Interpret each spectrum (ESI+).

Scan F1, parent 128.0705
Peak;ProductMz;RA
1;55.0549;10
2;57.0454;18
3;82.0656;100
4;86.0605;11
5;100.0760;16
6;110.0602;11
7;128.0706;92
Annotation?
Composition C6H10NO2+; not identified further. Estimated probability 1.00. It comes off at 32 s.
Peaks: 55.0549 = C4H7+ (loss of C2H3NO2); 82.0656 = C5H8N+ (loss of CH2O2); 86.0605 = C4H8NO+ (loss of C2H2O); 100.0760 = C5H10NO+ (loss of CO); 110.0602 = C6H8NO+ (loss of H2O); 128.0706 = C6H10NO2+ (precursor)

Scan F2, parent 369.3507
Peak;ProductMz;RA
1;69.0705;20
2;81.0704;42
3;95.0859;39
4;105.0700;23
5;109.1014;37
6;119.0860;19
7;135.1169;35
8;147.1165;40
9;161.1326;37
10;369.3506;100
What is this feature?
Composition C27H45+; not identified further. Likely class: Steroids and steroid derivatives. Estimated probability 1.00. It comes off at 43 s.
Candidates, with the chance of each: 0.18 Cholestan-3-One, CC(C)CCCC(C)C1CCC2C3CCC4CC(=O)CCC4(C)C3CCC12C as [M+H-H2O]+; 0.07 5-beta-cholestan-3-beta,6-beta-diol, CC(C)CCCC(C)C1CCC2C3CC(O)C4CC(O)CCC4(C)C3CCC12C as [M+H-2H2O]+; 0.06 5beta-cholestane-3alpha,7alpha-diol, CC(C)CCCC(C)C1CCC2C3C(O)CC4CC(O)CCC4(C)C3CCC12C as [M+H-2H2O]+; 0.06 5alpha-Hydroxycholesterol, CC(C)CCCC(C)C1CCC2C3CCC4(O)CC(O)CCC4(C)C3CCC12C as [M+H-2H2O]+; 0.05 CC(C)CCCC(C)C1CCC2C3CCC4CC(O)CC(O)C4(C)C3CCC12C as [M+H-2H2O]+; 0.58 none of these
Peaks: 69.0705 = C5H9+; 81.0704 = C6H9+; 95.0859 = C7H11+; 105.0700 = C8H9+; 109.1014 = C8H13+; 119.0860 = C9H11+; 135.1169 = C10H15+; 147.1165 = C11H15+; 161.1326 = C12H17+; 369.3506 = C27H45+ (precursor)

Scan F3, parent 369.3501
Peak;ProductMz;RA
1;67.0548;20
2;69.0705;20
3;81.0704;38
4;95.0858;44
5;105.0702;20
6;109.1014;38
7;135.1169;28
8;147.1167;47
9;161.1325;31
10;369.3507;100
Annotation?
Composition C27H45+; not identified further. Likely class: Steroids and steroid derivatives. Estimated probability 1.00. It comes off at 1 s.
Peaks: 67.0548 = C5H7+; 69.0705 = C5H9+; 81.0704 = C6H9+; 95.0858 = C7H11+; 105.0702 = C8H9+; 109.1014 = C8H13+; 135.1169 = C10H15+; 147.1167 = C11H15+; 161.1325 = C12H17+; 369.3507 = C27H45+ (precursor)

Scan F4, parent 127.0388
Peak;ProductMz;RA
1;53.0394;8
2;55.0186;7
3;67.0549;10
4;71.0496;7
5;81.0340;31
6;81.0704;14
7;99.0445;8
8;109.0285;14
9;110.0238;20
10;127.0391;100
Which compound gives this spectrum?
Composition C6H7O3+; not identified further. Estimated probability 1.00. It comes off at 2 s.
Peaks: 53.0394 = C4H5+ (loss of C2H2O3); 55.0186 = C3H3O+ (loss of C3H4O2); 71.0496 = C4H7O+ (loss of C2O2); 81.0340 = C5H5O+ (loss of CH2O2); 99.0445 = C5H7O2+ (loss of CO); 109.0285 = C6H5O2+ (loss of H2O); 127.0391 = C6H7O3+ (precursor)

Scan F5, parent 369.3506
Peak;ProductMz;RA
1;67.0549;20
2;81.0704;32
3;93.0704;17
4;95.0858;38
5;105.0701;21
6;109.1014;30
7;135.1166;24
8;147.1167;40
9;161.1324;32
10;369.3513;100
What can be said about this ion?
Composition C27H45+; not identified further. Estimated probability 1.00. It comes off at 23 s.
Peaks: 67.0549 = C5H7+; 81.0704 = C6H9+; 93.0704 = C7H9+; 95.0858 = C7H11+; 105.0701 = C8H9+; 109.1014 = C8H13+; 135.1166 = C10H15+; 147.1167 = C11H15+; 161.1324 = C12H17+; 369.3513 = C27H45+ (precursor)

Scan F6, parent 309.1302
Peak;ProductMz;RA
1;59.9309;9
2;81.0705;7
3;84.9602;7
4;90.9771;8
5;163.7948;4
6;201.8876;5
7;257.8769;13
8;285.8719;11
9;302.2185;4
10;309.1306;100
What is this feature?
Unknown. It comes off at 42 s.

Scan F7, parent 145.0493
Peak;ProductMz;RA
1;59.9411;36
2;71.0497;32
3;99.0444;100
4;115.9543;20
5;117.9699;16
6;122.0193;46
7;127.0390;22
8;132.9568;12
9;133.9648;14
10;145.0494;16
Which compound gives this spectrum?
Composition C6H9O4+; not identified further. Estimated probability 1.00. It comes off at 24 s.
Peaks: 71.0497 = C4H7O+ (loss of C2H2O3); 99.0444 = C5H7O2+ (loss of CH2O2); 127.0390 = C6H7O3+ (loss of H2O); 145.0494 = C6H9O4+ (precursor)

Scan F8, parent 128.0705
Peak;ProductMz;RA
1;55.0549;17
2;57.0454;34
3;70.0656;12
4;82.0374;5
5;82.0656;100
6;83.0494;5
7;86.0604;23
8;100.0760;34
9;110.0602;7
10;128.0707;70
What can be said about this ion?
Composition C6H10NO2+; not identified further. Estimated probability 1.00. It comes off at 9 s.
Peaks: 55.0549 = C4H7+ (loss of C2H3NO2); 70.0656 = C4H8N+ (loss of C2H2O2); 82.0656 = C5H8N+ (loss of CH2O2); 83.0494 = C5H7O+ (loss of CH3NO); 86.0604 = C4H8NO+ (loss of C2H2O); 100.0760 = C5H10NO+ (loss of CO); 110.0602 = C6H8NO+ (loss of H2O); 128.0707 = C6H10NO2+ (precursor)

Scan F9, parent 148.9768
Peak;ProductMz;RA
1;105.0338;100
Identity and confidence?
Not annotated. It comes off at 33 s.

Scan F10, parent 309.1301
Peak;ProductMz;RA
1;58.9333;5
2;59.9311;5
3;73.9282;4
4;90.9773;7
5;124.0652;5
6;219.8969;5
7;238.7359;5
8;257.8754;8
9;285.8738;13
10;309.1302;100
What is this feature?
Not annotated. It comes off at 31 s.

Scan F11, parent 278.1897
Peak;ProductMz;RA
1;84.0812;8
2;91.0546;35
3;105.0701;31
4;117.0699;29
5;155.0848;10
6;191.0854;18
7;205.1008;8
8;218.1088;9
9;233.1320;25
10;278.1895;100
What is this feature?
Composition C20H24N+; not identified further. Likely class: Dibenzocycloheptenes. Estimated probability 1.00. It comes off at 16 s.
Peaks: 84.0812 = C5H10N+; 91.0546 = C7H7+; 105.0701 = C8H9+; 117.0699 = C9H9+; 191.0854 = C15H11+ (loss of C5H13N); 218.1088 = C17H14+•; 278.1895 = C20H24N+ (precursor)

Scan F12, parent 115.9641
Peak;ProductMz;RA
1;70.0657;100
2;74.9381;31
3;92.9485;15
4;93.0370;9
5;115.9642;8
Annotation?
Unknown. It comes off at 19 s.

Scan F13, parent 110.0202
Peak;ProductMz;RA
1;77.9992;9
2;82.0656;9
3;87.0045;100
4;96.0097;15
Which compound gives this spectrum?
Not annotated. It comes off at 34 s.

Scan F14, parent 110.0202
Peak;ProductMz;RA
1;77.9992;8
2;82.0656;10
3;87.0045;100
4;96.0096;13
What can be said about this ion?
Not annotated. It comes off at 22 s.

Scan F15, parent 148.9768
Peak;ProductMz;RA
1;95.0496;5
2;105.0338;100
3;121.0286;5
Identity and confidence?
Not annotated. It comes off at 44 s.

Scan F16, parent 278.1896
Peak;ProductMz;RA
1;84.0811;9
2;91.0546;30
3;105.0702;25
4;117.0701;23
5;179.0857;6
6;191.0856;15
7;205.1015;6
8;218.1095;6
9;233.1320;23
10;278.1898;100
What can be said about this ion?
Composition C20H24N+; not identified further. Likely class: Dibenzocycloheptenes. Estimated probability 1.00. It comes off at 49 s.
Peaks: 84.0811 = C5H10N+; 91.0546 = C7H7+; 105.0702 = C8H9+; 117.0701 = C9H9+; 179.0857 = C14H11+ (loss of C6H13N); 191.0856 = C15H11+ (loss of C5H13N); 205.1015 = C16H13+ (loss of C4H11N); 218.1095 = C17H14+•; 278.1898 = C20H24N+ (precursor)

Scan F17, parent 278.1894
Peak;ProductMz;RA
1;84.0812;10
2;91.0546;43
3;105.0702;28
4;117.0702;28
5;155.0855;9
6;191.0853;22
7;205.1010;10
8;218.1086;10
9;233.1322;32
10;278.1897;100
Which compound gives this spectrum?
C20H23N, seen as [M+H]+. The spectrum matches Amitriptyline, CN(C)CCC=C1c2ccccc2CCc2ccccc21 (MSI level 2). Compound class: Benzenoids > Dibenzocycloheptenes. It comes off at 4 s.
Peaks: 84.0812 = C5H10N+; 91.0546 = C7H7+ benzyl/tropylium; 105.0702 = C8H9+; 117.0702 = C9H9+; 155.0855 = C12H11+; 191.0853 = C15H11+ (loss of C5H13N); 205.1010 = C16H13+ (piece *C=C1c2ccccc2CCc2ccccc21); 218.1086 = C17H14+•; 233.1322 = C18H17+ (loss of C2H7N); 278.1897 = C20H24N+ (precursor)

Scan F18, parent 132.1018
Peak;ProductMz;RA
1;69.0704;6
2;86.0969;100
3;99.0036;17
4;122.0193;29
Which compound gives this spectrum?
Ion C6H14NO2+, likely [M+H]+ of C6H13NO2; structure open. Likely class: Carboxylic acids and derivatives. Estimated probability 0.99. It comes off at 43 s.
Candidates for C6H13NO2 [M+H]+, with the chance of each: 0.18 Leucine, CC(C)CC(N)C(=O)O; 0.13 Isoleucine, CCC(C)C(N)C(=O)O; 0.03 Norleucine, CCCCC(N)C(=O)O; 0.66 none of these
Peaks: 69.0704 = C5H9+ (loss of CH5NO2); 86.0969 = C5H12N+ (loss of CH2O2)

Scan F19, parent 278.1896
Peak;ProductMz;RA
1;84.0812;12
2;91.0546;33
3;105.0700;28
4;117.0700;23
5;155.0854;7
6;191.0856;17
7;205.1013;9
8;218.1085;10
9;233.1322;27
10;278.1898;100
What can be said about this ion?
Composition C20H24N+; not identified further. Likely class: Dibenzocycloheptenes. Estimated probability 1.00. It comes off at 38 s.
Peaks: 84.0812 = C5H10N+; 91.0546 = C7H7+; 105.0700 = C8H9+; 117.0700 = C9H9+; 155.0854 = C12H11+; 191.0856 = C15H11+ (loss of C5H13N); 205.1013 = C16H13+ (loss of C4H11N); 233.1322 = C18H17+ (loss of C2H7N); 278.1898 = C20H24N+ (precursor)

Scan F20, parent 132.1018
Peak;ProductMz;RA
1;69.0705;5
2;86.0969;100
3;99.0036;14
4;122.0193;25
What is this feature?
Ion C6H14NO2+, likely [M+H]+ of C6H13NO2; structure open. Likely class: Carboxylic acids and derivatives. Estimated probability 0.99. It comes off at 22 s.
Candidates for C6H13NO2 [M+H]+, with the chance of each: 0.18 Leucine, CC(C)CC(N)C(=O)O; 0.13 Isoleucine, CCC(C)C(N)C(=O)O; 0.03 Norleucine, CCCCC(N)C(=O)O; 0.66 none of these
Peaks: 69.0705 = C5H9+ (loss of CH5NO2); 86.0969 = C5H12N+ (loss of CH2O2)

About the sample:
Acquired on: Q Exactive Plus
Method: positive mode, C8 column, Q Exactive Plus
Run type: pooled QC
Project: Leishmania-8-13-2020-Hamster-liver-gut-spleen-negative
Repository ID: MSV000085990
